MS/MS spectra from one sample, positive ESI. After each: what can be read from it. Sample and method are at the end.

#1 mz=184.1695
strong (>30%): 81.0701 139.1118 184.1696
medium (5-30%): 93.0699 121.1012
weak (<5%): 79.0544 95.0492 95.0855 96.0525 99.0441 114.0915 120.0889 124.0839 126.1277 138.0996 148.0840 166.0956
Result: The ion is C11H22NO+. Confidence 0.99. RT = 2.1 min

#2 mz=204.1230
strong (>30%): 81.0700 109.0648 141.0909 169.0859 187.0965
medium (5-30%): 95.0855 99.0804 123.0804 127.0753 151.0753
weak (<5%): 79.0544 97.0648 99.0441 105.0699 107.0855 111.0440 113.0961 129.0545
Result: Fragment formulas: 169.0859 C9H13O3+, 141.0909 C8H13O2+, 81.0700 C6H9+. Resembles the [M+NH4]+ spectrum of gamma-Octanolactone (CCCCC1CCC(=O)O1, m/z 160.1332); the precursor differs by +CO2. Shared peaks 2, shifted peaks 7. Formula C9H14O4, [M+NH4]+. Likely change: a carboxyl group added. Treat the relationship as a lead only. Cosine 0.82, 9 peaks. RT = 2.1 min

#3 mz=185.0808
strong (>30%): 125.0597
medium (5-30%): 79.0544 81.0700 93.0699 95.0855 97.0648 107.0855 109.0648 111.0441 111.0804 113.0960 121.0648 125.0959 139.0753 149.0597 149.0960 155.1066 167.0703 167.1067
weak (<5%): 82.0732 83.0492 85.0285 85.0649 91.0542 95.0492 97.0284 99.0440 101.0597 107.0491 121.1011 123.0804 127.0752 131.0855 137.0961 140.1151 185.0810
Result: Main product ions: 149.0597 C9H9O2+, 125.0597 C7H9O2+, 109.0648 C7H9O+, 97.0648 C6H9O+. The ion is C9H13O4+. Confidence 1.00. RT = 2.2 min

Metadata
Source given for the study: environmental samples
Instrument: Q Exactive
Study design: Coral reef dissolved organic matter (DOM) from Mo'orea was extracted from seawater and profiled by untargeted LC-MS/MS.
Material: seawater DOM (PPL extract)
Method: Q Exactive LC-MS/MS, PPL extract
Setting: coral reef, Mo'orea
Title: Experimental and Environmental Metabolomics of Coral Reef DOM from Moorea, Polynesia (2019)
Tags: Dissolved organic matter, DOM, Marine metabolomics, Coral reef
